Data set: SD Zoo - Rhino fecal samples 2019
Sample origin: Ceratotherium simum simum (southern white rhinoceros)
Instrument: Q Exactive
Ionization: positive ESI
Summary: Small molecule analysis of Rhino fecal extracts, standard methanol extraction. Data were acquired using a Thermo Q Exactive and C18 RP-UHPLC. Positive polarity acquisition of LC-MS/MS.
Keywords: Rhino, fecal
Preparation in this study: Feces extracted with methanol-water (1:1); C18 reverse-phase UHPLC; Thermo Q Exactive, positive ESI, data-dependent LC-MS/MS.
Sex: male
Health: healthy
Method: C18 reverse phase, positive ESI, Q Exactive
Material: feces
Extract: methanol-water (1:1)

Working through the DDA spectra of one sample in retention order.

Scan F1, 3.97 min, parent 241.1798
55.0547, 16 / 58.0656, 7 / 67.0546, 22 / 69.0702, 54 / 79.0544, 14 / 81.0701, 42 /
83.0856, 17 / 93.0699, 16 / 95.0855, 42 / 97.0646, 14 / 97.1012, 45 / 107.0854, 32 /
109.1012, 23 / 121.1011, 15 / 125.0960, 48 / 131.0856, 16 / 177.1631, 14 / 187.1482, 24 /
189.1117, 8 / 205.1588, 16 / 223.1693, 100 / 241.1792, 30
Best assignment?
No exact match. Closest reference: FA 18:2;O ([M+H]+ 297.2424), shifted by -56.0626 (-C4H8). Likely C14H24O3, observed as [M+H]+. The scaffold is a hypothesis.

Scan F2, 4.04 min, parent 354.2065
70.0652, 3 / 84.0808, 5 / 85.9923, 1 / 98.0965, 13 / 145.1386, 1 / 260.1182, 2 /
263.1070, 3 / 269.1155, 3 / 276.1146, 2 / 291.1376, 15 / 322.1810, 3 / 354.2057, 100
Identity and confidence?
Ion formula C22H28NO3+; adduct and structure open. Confidence 0.96.

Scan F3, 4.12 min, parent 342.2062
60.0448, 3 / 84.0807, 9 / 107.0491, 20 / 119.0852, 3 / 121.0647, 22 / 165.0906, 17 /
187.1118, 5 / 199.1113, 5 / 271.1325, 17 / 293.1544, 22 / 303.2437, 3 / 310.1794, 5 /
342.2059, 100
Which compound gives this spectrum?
Assigned ions: 293.1544 C20H21O2+, 121.0647 C8H9O+, 107.0491 C7H7O+. Ion formula C21H28NO3+; adduct and structure open. Confidence 0.91.

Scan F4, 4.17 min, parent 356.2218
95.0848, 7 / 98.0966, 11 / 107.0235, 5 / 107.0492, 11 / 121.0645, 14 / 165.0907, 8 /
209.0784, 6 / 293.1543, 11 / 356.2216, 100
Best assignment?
Fragments: 121.0645 C8H9O+, 107.0492 C7H7O+. Ion formula C22H30NO3+; adduct and structure open. Confidence 0.98.

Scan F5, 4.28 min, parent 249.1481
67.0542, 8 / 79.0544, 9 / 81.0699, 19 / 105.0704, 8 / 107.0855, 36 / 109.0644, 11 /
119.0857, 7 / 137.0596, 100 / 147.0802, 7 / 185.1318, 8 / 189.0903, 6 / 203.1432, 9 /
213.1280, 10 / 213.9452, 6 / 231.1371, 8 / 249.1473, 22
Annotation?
Ion formula C15H21O3+; adduct and structure open. Confidence 1.00.

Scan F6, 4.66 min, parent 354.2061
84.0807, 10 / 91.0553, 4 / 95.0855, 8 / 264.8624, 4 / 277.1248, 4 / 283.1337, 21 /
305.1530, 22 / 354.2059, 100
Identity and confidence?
Main product ions: 305.1530 C21H21O2+, 283.1337 C18H19O3+, 95.0855 C7H11+, 84.0807 C5H10N+. Ion formula C22H28NO3+; adduct and structure open. Confidence 0.98.

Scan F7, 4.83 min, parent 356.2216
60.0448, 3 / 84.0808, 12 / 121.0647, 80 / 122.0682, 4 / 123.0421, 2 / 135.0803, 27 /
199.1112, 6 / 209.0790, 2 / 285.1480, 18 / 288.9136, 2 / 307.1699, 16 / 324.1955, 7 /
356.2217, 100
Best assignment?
Ion formula C22H30NO3+; adduct and structure open. Confidence 1.00.

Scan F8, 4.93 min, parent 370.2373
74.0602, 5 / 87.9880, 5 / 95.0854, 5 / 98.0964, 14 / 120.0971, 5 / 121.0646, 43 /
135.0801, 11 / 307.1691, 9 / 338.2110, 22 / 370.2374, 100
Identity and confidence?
Ion C23H32NO3+, likely [M+H]+ of C23H31NO3; structure open. Confidence 0.88.

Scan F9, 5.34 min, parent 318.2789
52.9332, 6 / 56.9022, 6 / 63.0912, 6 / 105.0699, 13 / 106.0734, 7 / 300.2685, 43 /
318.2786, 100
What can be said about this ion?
Ion formula C21H36NO+; adduct and structure open. Confidence 0.98.

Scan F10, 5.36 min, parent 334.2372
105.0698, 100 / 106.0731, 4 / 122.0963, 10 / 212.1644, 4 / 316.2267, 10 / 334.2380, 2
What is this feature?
Ion C20H32NO3+, likely [M+H]+ of C20H31NO3; structure open. Class: Fatty Acyls. Confidence 0.99.
Ranked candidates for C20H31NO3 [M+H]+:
O=C(O)CCCCCCCCCCC(=O)NCCc1ccccc1 (in silico): 0.21
something else: 0.79

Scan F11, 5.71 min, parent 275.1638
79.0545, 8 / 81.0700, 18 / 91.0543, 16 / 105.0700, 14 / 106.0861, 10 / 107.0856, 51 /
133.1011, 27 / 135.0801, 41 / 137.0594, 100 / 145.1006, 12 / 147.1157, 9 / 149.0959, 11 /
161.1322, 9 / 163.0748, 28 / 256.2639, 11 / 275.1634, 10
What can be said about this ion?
Peaks explained: 163.0748 C10H11O2+, 137.0594 C8H9O2+, 135.0801 C9H11O+, 107.0856 C8H11+. Ion formula C17H23O3+; adduct and structure open. Confidence 1.00.

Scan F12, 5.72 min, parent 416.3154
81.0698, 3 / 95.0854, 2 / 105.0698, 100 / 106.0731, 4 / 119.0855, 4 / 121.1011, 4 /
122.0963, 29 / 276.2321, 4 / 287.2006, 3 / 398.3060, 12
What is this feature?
Ion formula C26H42NO3+; adduct and structure open. Confidence 1.00.

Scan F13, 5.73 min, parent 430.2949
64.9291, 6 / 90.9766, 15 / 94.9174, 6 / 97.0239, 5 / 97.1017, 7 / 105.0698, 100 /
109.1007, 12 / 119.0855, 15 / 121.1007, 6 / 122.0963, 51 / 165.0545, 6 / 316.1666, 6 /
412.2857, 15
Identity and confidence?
Ion formula C26H40NO4+; adduct and structure open. Confidence 0.90.

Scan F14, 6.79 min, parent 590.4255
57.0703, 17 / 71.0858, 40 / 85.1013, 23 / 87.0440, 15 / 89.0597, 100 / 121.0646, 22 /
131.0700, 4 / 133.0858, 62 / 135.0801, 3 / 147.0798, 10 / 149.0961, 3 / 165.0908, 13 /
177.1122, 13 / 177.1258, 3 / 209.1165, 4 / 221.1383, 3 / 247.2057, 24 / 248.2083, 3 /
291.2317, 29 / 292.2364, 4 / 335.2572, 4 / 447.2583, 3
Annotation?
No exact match. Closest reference: Nonoxynol-9, CCCCCCCCCc1ccc(OCCOCCOCCOCCOCCOCCOCCOCCOCCO)cc1 ([M+NH4]+ 634.4525), shifted by -44.0262 (-C2H4O). That gives C31H56O9 ([M+NH4]+).

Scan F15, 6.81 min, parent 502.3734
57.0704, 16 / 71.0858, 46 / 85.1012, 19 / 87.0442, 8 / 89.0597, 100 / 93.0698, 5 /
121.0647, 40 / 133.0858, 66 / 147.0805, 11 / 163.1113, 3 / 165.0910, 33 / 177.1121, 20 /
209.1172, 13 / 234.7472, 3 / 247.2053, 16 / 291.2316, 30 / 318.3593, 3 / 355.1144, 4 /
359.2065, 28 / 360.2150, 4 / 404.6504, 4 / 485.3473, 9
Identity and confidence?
Peaks explained: 359.2065 C18H31O7+, 165.0910 C10H13O2+, 121.0647 C8H9O+, 85.1012 C6H13+, 71.0858 C5H11+, 57.0704 C4H9+. Ion formula C27H52NO7+; adduct and structure open. Class: Benzene and substituted derivatives. Confidence 1.00.

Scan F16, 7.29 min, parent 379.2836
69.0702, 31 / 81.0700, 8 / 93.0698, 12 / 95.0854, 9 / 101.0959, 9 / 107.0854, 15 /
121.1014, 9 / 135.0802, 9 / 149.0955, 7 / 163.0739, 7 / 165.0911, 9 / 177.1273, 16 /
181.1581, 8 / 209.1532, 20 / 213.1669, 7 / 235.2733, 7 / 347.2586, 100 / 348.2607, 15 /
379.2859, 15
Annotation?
Ion formula C23H39O4+; adduct and structure open. Confidence 0.99.

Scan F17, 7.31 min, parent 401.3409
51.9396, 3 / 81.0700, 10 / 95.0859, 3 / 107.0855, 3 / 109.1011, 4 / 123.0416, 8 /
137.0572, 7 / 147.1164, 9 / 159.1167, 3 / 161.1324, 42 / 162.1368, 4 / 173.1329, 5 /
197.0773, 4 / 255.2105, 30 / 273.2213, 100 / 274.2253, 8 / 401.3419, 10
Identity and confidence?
Ion formula C27H45O2+; adduct and structure open. Class: Steroids and steroid derivatives. Confidence 0.99.

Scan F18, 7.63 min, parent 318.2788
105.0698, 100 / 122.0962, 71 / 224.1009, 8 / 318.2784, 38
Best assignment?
Ion formula C21H36NO+; adduct and structure open. Confidence 0.99.

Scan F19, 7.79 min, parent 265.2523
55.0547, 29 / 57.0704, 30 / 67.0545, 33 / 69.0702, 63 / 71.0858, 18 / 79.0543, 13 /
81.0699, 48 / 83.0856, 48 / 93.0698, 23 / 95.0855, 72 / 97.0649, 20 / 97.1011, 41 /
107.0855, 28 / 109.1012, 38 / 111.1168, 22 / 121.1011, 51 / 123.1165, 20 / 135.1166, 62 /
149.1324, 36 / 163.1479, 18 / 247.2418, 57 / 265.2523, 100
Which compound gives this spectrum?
Ion formula C18H33O+; adduct and structure open. Class: Fatty Acyls. Confidence 1.00.

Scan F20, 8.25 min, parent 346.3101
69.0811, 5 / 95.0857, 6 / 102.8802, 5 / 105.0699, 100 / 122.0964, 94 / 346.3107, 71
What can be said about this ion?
Ion C23H40NO+, likely [M+H]+ of C23H39NO; structure open. Class: Fatty Acyls. Confidence 0.98.
